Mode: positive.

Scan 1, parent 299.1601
strong (>30%): 83.0861 [C6H11+] 100.0397 [C4H6NO2+ loss of C10H17NO3] 182.1176 [C10H16NO2+ loss of C4H7NO3] 281.1494 [C14H21N2O4+ loss of H2O]
medium (5-30%): 55.0550 [C4H7+] 199.1442 [C10H19N2O2+ loss of C4H4O3]
Identity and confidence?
Ion formula probably C14H23N2O5+. (p = 0.89). RT 202 s.

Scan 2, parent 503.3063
strong (>30%): 89.0602 [C4H9O2+] 133.0860 [C6H13O3+]
medium (5-30%): 74.0970 87.0446 [C4H7O2+] 217.2034
weak (<5%): 177.1122 [C8H17O4+]
Best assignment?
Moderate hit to undecaethylene glycol, OCCOCCOCCOCCOCCOCCOCCOCCOCCOCCOCCO; C22H46O12 as [M+H]+. The formula is firmer than the structure. RT 213 s.

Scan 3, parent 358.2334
strong (>30%): 100.0397 [C4H6NO2+] 182.1175 [C10H16NO2+ loss of C7H16N2O3]
medium (5-30%): 55.0549 [C4H7+] 83.0860 [C6H11+] 100.0761 [C5H10NO+] 100.1124 [C6H14N+] 115.0392 [C5H7O3+] 128.0707 [C6H10NO2+] 182.1541 [C11H20NO+ loss of C6H12N2O4] 199.1440 [C10H19N2O2+ loss of C7H13NO3] 210.1487 [C12H20NO2+ loss of C5H12N2O3] 214.1436 [C11H20NO3+ loss of C6H12N2O2] 231.1702 [C11H23N2O3+ loss of C6H9NO2] 309.1806 326.2071 341.2067
weak (<5%): 111.0443 [C6H7O2+] 228.1594 [C12H22NO3+ loss of C5H10N2O2]
What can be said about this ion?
Likely formula C17H31N3O5 ([M+H]+, ion C17H32N3O5+). (p = 0.94). RT 199 s.

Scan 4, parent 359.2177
strong (>30%): 114.0552 [C5H8NO2+] 182.1540 [C11H20NO+ loss of C6H11NO5] 196.1332 [C11H18NO2+ loss of C6H13NO4] 210.1489 [C12H20NO2+ loss of C5H11NO4]
medium (5-30%): 55.0550 [C4H7+] 83.0861 [C6H11+] 86.0606 [C4H8NO+] 98.0605 [C5H8NO+] 100.1125 [C6H14N+] 111.0444 [C6H7O2+] 126.0552 [C6H8NO2+] 128.0708 [C6H10NO2+] 168.1383 [C10H18NO+ loss of C7H13NO5] 213.1598 [C11H21N2O2+ loss of C6H10O4] 214.1438 [C11H20NO3+ loss of C6H11NO3] 228.1595 [C12H22NO3+ loss of C5H9NO3] 323.1964 [C17H27N2O4+ loss of 2 H2O] 341.2069
weak (<5%): 140.0707 [C7H10NO2+] 231.1703 245.1863 [C12H25N2O3+ loss of C5H6O3] 295.2014 [C16H27N2O3+ loss of CH2O2 + H2O]
Best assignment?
Likely formula C17H30N2O6 ([M+H]+, ion C17H31N2O6+). (p = 0.99). RT 212 s.
Ranked candidates for C17H30N2O6 [M+H]+: O=C(O)CCCCC(=O)NCCCCCCNC(=O)CCCC(=O)O (in silico), p=0.13 | not listed, p=0.87

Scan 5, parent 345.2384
strong (>30%): 86.0970 [C5H12N+] 114.0916 [C6H12NO+] 214.1438 [C11H20NO3+ loss of C6H13NO2]
medium (5-30%): 69.0706 [C5H9+] 111.0444 [C6H7O2+] 128.0708 [C6H10NO2+] 168.1384 [C10H18NO+ loss of C7H15NO4] 186.1489 [C10H20NO2+ loss of C7H13NO3] 196.1333 [C11H18NO2+ loss of C6H15NO3] 242.1385 [C12H20NO4+ loss of C5H13NO] 327.2280 [C17H31N2O4+ loss of H2O] 345.2381 [C17H33N2O5+ (precursor)]
weak (<5%): 87.0810 [C5H11O+] 96.0813 104.1075 [C5H14NO+] 140.0706 195.1493
Annotation?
Likely formula C17H32N2O5 ([M+H]+, ion C17H33N2O5+). (p = 0.98). RT 203 s.

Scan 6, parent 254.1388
strong (>30%): 126.0915 [C7H12NO+ loss of C6H8O3]
medium (5-30%): 81.0706 [C6H9+ loss of C7H11NO4] 95.0495 [C6H7O+ loss of C7H13NO3] 108.0811 [C7H10N+ loss of C6H10O4] 111.0442 [C6H7O2+ loss of C7H13NO2] 194.1542 208.1333 [C12H18NO2+ loss of CH2O2] 222.0762 226.1440 [C12H20NO3+ loss of CO] 236.1276
weak (<5%): 55.0549 [C4H7+ loss of C9H13NO4] 67.0547 83.0495 101.0598 [C5H9O2+ loss of C8H11NO2] 109.0648 236.0928
Which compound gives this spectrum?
The ion is C13H20NO4+. (p = 0.98). RT 221 s.

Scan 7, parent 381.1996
strong (>30%): 267.1676 [C12H24N2NaO3+ loss of C5H6O3] 381.1998 [C17H30N2NaO6+ (precursor)]
medium (5-30%): 74.0971 [C4H12N+] 157.1013 [C12H13+] 171.1167 [C13H15+] 173.0962 [C12H13O+] 183.1168 [C14H15+ loss of C3H15N2NaO6] 185.0961 [C13H13O+ loss of C4H17N2NaO5] 187.1120 [C13H15O+ loss of C4H15N2NaO5] 189.0908 [C12H13O2+ loss of C5H17N2NaO4] 197.0962 [C14H13O+ loss of C3H17N2NaO5] 201.0915 [C13H13O2+ loss of C4H17N2NaO4] 211.1115 [C15H15O+ loss of C2H15N2NaO5] 213.0907 [C14H13O2+ loss of C3H17N2NaO4] 215.1064 [C14H15O2+ loss of C3H15N2NaO4] 227.1063 [C15H15O2+ loss of C2H15N2NaO4] 229.0865 [C14H13O3+ loss of C3H17N2NaO3] 243.1009 257.1172 [C16H17O3+ loss of CH13N2NaO3] 271.0965 271.1327 289.1078 299.1273 317.1018 317.1384 345.1337 363.1096 363.1570
What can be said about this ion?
Likely formula C17H30N2O6 ([M+Na]+, ion C17H30N2NaO6+). This ion alone may not settle the call. (p = 0.92). RT 214 s.

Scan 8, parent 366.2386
strong (>30%): 100.1125 [C6H14N+] 182.1540 [C11H20NO+ loss of C8H12N2O3] 210.1488 [C12H20NO2+ loss of C7H12N2O2] 222.1489 [C13H20NO2+ loss of C6H12N2O2] 366.2380 [C19H32N3O4+ (precursor)]
medium (5-30%): 55.0550 [C4H7+] 74.0970 [C4H12N+] 83.0861 [C6H11+] 98.0968 [C6H12N+] 100.0761 [C5H10NO+] 111.0444 [C6H7O2+] 112.0760 [C6H10NO+] 112.1124 [C7H14N+] 123.0442 [C7H7O2+] 128.0708 [C6H10NO2+] 139.0868 [C7H11N2O+] 140.0706 [C7H10NO2+] 152.0706 [C8H10NO2+] 166.1592 [C11H20N+] 194.1542 [C12H20NO+ loss of C7H12N2O3] 209.1649 [C12H21N2O+ loss of C7H11NO3] 227.1752 [C12H23N2O2+ loss of C7H9NO2] 239.1754 [C13H23N2O2+ loss of C6H9NO2] 240.1596 [C13H22NO3+ loss of C6H10N2O] 337.2125 [C18H29N2O4+ loss of CH3N] 348.2275 349.2119
weak (<5%): 221.1652 [C13H21N2O+ loss of C6H11NO3]
Which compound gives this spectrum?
The ion is C19H32N3O4+. (p = 0.99). RT 215 s.

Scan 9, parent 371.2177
strong (>30%): 126.0915 [C7H12NO+] 226.1437 [C12H20NO3+ loss of C6H11NO3]
medium (5-30%): 55.0549 [C4H7+] 74.0970 [C4H12N+] 83.0860 [C6H11+] 100.1125 [C6H14N+] 101.0601 [C5H9O2+] 144.0656 [C6H10NO3+] 156.0654 [C7H10NO3+] 208.1334 [C12H18NO2+ loss of C6H13NO4] 210.1487 [C12H20NO2+ loss of C6H11NO4] 243.1702 [C12H23N2O3+ loss of C6H8O3] 353.2069
weak (<5%): 83.0498 [C5H7O+] 98.0968 126.0553 [C6H8NO2+] 127.0392 [C6H7O3+] 180.1381 [C11H18NO+ loss of C7H13NO5] 225.1601 228.1594 325.2119
Identity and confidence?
Likely formula C18H30N2O6 ([M+H]+, ion C18H31N2O6+). (p = 0.86). RT 217 s.

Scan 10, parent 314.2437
strong (>30%): 100.1125 [C6H14N+] 170.1540 [C10H20NO+ loss of C6H12N2O2] 210.1489 [C12H20NO2+ loss of C4H12N2O]
medium (5-30%): 74.0971 [C4H12N+] 83.0861 [C6H11+] 88.0763 [C4H10NO+] 100.0761 [C5H10NO+] 111.0442 [C6H7O2+] 128.0708 [C6H10NO2+ loss of C10H22N2O] 182.1539 [C11H20NO+ loss of C5H12N2O2] 187.1806 [C10H23N2O+ loss of C6H9NO2] 227.1754 [C12H23N2O2+ loss of C4H9NO] 228.1595 [C12H22NO3+ loss of C4H10N2] 297.2172 [C16H29N2O3+ loss of NH3]
weak (<5%): 55.0549 71.0498 [C4H7O+] 100.0396 152.0709 [C8H10NO2+ loss of C8H22N2O] 218.0489 314.2423 [C16H32N3O3+ (precursor)]
What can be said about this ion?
Likely formula C16H31N3O3 ([M+H]+, ion C16H32N3O3+). (p = 0.91). RT 219 s.

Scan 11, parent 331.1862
strong (>30%): 100.0397 [C4H6NO2+] 182.1175 [C10H16NO2+ loss of C5H11NO4] 281.1494 [C14H21N2O4+ loss of CH6O2]
medium (5-30%): 55.0549 [C4H7+] 83.0860 [C6H11+] 86.0605 [C4H8NO+] 100.1124 [C6H14N+] 115.0392 [C5H7O3+] 178.0862 [C10H12NO2+ loss of C5H15NO4] 182.0812 [C9H12NO3+ loss of C6H15NO3] 199.1440 [C10H19N2O2+ loss of C5H8O4] 200.1280 [C10H18NO3+ loss of C5H9NO3] 214.1434 [C11H20NO3+ loss of C4H7NO3] 299.1601 [C14H23N2O5+ loss of CH4O] 313.1757 [C15H25N2O5+ loss of H2O]
weak (<5%): 87.0446 [C4H7O2+] 101.0601 112.0396 [C5H6NO2+] 150.0913 [C9H12NO+ loss of C6H15NO5] 231.1704 [C11H23N2O3+ loss of C4H4O3]
Identity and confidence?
Likely formula C15H26N2O6 ([M+H]+, ion C15H27N2O6+). (p = 0.99). RT 201 s.

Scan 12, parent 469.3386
strong (>30%): 100.1125 [C6H14N+] 451.3278 [C24H43N4O4+ loss of H2O] 469.3383 [C24H45N4O5+ (precursor)]
medium (5-30%): 55.0550 [C4H7+] 74.0969 [C4H12N+] 83.0861 [C6H11+] 98.0970 [C6H12N+] 114.0916 [C6H12NO+] 126.0915 [C7H12NO+] 127.1231 [C7H15N2+] 156.0655 [C7H10NO3+] 180.1385 [C11H18NO+] 197.1651 [C11H21N2O+] 198.1486 [C11H20NO2+] 208.1331 [C12H18NO2+] 209.1648 [C12H21N2O+] 210.1488 [C12H20NO2+] 226.1437 [C12H20NO3+] 226.1910 227.1755 [C12H23N2O2+] 243.1703 [C12H23N2O3+] 423.3320 433.3177 [C24H41N4O3+ loss of 2 H2O]
weak (<5%): 182.1537 [C11H20NO+] 207.1496 [C12H19N2O+] 342.2753 [C18H36N3O3+ loss of C6H9NO2] 352.2240 [C18H30N3O4+ loss of C6H15NO] 353.2100
What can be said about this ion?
Likely formula C24H44N4O5 ([M+H]+, ion C24H45N4O5+). (p = 0.94). RT 227 s.

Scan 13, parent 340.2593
strong (>30%): 100.1125 [C6H14N+] 213.1961 [C12H25N2O+ loss of C6H9NO2] 322.2486 340.2592 [C18H34N3O3+ (precursor)]
medium (5-30%): 69.0704 [C5H9+] 74.0971 [C4H12N+] 83.0860 [C6H11+] 96.0813 [C6H10N+] 114.0917 [C6H12NO+] 117.1388 [C6H17N2+] 126.0916 [C7H12NO+] 166.0862 [C9H12NO2+ loss of C9H22N2O] 196.1696 [C12H22NO+ loss of C6H12N2O2] 209.1648 [C12H21N2O+ loss of C6H13NO2] 210.1483 223.1443 [C12H19N2O2+ loss of C6H15NO] 226.1913 [C12H24N3O+ loss of C6H10O2]
weak (<5%): 55.0550 [C4H7+] 120.0811 [C8H10N+] 128.0707 182.1537 195.1861 276.1253
Which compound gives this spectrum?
Likely formula C18H33N3O3 ([M+H]+, ion C18H34N3O3+). (p = 0.90). RT 199 s.
Ranked candidates for C18H33N3O3 [M+H]+: O=C1CCCCCNC(=O)CCCCC(=O)NCCCCCCN1 (in silico), p=0.17 | O=C1CCCCCNC(=O)CCCCCNC(=O)CCCCCN1, p=0.12 | not listed, p=0.71

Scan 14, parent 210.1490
strong (>30%): 55.0550 [C4H7+ loss of C8H13NO2] 182.1540 [C11H20NO+ loss of CO] 210.1489 [C12H20NO2+ (precursor)]
medium (5-30%): 82.0657 [C5H8N+ loss of C7H12O2] 83.0496 [C5H7O+ loss of C7H13NO] 83.0861 [C6H11+ loss of C6H9NO2] 100.0761 [C5H10NO+ loss of C7H10O] 100.1125 [C6H14N+ loss of C6H6O2] 111.0444 [C6H7O2+ loss of C6H13N] 112.0760 [C6H10NO+ loss of C6H10O] 126.0915 [C7H12NO+ loss of C5H8O] 128.0708 [C6H10NO2+ loss of C6H10] 140.0707 [C7H10NO2+ loss of C5H10] 164.1434 [C11H18N+ loss of CH2O2]
weak (<5%): 57.0706 70.0657 81.0704 84.0814 98.0969 152.0706 [C8H10NO2+ loss of C4H10] 192.1388 [C12H18NO+ loss of H2O]
Best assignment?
The ion is C12H20NO2+. May be an in-source fragment. (p = 1.00). RT 223 s.

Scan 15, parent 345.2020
strong (>30%): 86.0605 [C4H8NO+] 100.0761 [C5H10NO+] 101.0601 [C5H9O2+] 150.0914 [C9H12NO+ loss of C7H17NO5] 178.0863 [C10H12NO2+ loss of C6H17NO4] 228.1230 [C11H18NO4+ loss of C5H11NO2]
medium (5-30%): 69.0706 [C5H9+] 74.0971 [C4H12N+] 86.0970 [C5H12N+] 100.0397 [C4H6NO2+] 111.0443 [C6H7O2+] 115.0756 [C6H11O2+] 118.0865 [C5H12NO2+] 152.1071 [C9H14NO+ loss of C7H15NO5] 164.1068 [C10H14NO+ loss of C6H15NO5] 168.1384 [C10H18NO+ loss of C6H11NO5] 182.1179 [C10H16NO2+ loss of C6H13NO4] 192.1018 196.0973 [C10H14NO3+ loss of C6H15NO3] 196.1331 [C11H18NO2+ loss of C5H11NO4] 200.1284 [C10H18NO3+ loss of C6H11NO3] 210.1132 [C11H16NO3+ loss of C5H13NO3] 214.1438 [C11H20NO3+ loss of C5H9NO3] 239.1466 242.1390 [C12H20NO4+ loss of C4H9NO2] 253.1223 295.1641 299.1278
What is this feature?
Likely formula C16H28N2O6 ([M+H]+, ion C16H29N2O6+). (p = 0.92). RT 226 s.
Ranked candidates for C16H28N2O6 [M+H]+: O=C(O)CCCNC(=O)CCCCCCC(=O)NCCCC(=O)O, p=0.24 | COC(=O)CCCNC(=O)CCCCC(=O)NCCCC(=O)OC (in silico), p=0.05 | CC(C)C(NC(=O)CCCCC(=O)NC(C(=O)O)C(C)C)C(=O)O, p=0.03 | not listed, p=0.68

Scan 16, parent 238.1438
strong (>30%): 67.0549 [C5H7+ loss of C8H13NO3] 111.0807 [C7H11O+ loss of C6H9NO2] 128.1071 [C7H14NO+ loss of C6H6O2] 210.1488 [C12H20NO2+ loss of CO]
medium (5-30%): 55.0549 [C4H7+ loss of C9H13NO3] 83.0497 [C5H7O+ loss of C8H13NO2] 93.0703 [C7H9+ loss of C6H11NO3] 110.0967 [C7H12N+ loss of C6H8O3] 111.0444 [C6H7O2+ loss of C7H13NO] 176.1433 [C12H18N+ loss of CH2O3] 238.1436 [C13H20NO3+ (precursor)]
weak (<5%): 85.0653 [C5H9O+ loss of C8H11NO2] 91.0547 220.1332
Identity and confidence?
The ion is C13H20NO3+. (p = 0.99). RT 225 s.

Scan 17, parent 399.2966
strong (>30%): 182.1539 [C11H20NO+] 210.1488 [C12H20NO2+ loss of C8H19N3O2]
medium (5-30%): 74.0970 [C4H12N+] 83.0860 [C6H11+] 100.0396 [C4H6NO2+] 100.0763 [C5H10NO+] 100.1126 [C6H14N+] 111.0442 [C6H7O2+] 114.0916 [C6H12NO+] 128.0708 [C6H10NO2+] 128.1070 [C7H14NO+] 140.0711 [C7H10NO2+] 156.1018 [C8H14NO2+] 182.1179 [C10H16NO2+] 209.1643 227.1752 [C12H23N2O2+ loss of C8H16N2O2] 228.1586 255.1698 272.1956 309.1820 337.2117 354.2390 [C18H32N3O4+ loss of C2H7N]
weak (<5%): 57.0705 [C4H9+] 159.0797 243.1016 244.2013 255.2059 289.1056
What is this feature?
Likely formula C20H38N4O4 ([M+H]+, ion C20H39N4O4+). (p = 0.86). RT 203 s.

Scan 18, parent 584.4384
strong (>30%): 100.1125 [C6H14N+] 114.0916 [C6H12NO+] 584.4380 [C30H58N5O6+ (precursor)]
medium (5-30%): 96.0810 [C6H10N+] 182.1539 [C11H20NO+] 209.1647 [C12H21N2O+] 210.1485 218.2416 227.1751 228.1594 [C12H22NO3+] 322.2473 340.2590 341.2431 [C16H31N5O3+•] 343.3065 358.2698 453.3440 [C24H45N4O4+ loss of C6H13NO2] 471.3553 [C24H47N4O5+ loss of C6H11NO] 566.4283 [C30H56N5O5+ loss of H2O]
weak (<5%): 55.0550 64.9357 74.0970 [C4H12N+] 83.0861 [C6H11+] 113.1074 [C6H13N2+] 128.0707 132.1021 [C6H14NO2+] 226.1914 [C12H24N3O+] 245.1861 [C12H25N2O3+] 435.3338 [C24H43N4O3+ loss of C6H15NO3]
Which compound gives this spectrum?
Likely formula C30H57N5O6 ([M+H]+, ion C30H58N5O6+). (p = 0.98). RT 205 s.

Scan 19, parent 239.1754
strong (>30%): 100.1124 [C6H14N+ loss of C7H9NO2] 112.1123 [C7H14N+ loss of C6H9NO2]
medium (5-30%): 58.0658 [C3H8N+ loss of C10H15NO2] 221.1647 [C13H21N2O+ loss of H2O] 239.1752 [C13H23N2O2+ (precursor)]
weak (<5%): 55.0549 [C4H7+ loss of C9H16N2O2] 83.0861 210.1488
Identity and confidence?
The ion is C13H23N2O2+. (p = 0.99). RT 213 s.

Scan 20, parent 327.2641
strong (>30%): 100.1124 [C6H14N+] 327.2639 [C18H35N2O3+ (precursor)]
medium (5-30%): 111.0443 [C6H7O2+] 168.1746 [C11H22N+ loss of C7H13NO3] 209.1647 [C12H21N2O+ loss of C6H14O2] 259.2015 [C13H27N2O3+ loss of C5H8]
weak (<5%): 55.0550 [C4H7+] 69.0705 83.0861 [C6H11+] 98.0969 117.1389 [C6H17N2+] 182.1540 185.2011 [C11H25N2+ loss of C7H10O3] 210.1488 [C12H20NO2+ loss of C6H15NO] 227.1753 [C12H23N2O2+ loss of C6H12O]
Which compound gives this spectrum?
Likely formula C18H34N2O3 ([M+H]+, ion C18H35N2O3+). (p = 0.95). RT 203 s.

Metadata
Source given for the study: environmental samples
MS platform: Q Exactive
Preparation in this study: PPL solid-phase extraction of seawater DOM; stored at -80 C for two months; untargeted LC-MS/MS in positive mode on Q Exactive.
Method: LC-MS/MS positive mode, Q Exactive
Setting: shipboard incubation experiment
Material: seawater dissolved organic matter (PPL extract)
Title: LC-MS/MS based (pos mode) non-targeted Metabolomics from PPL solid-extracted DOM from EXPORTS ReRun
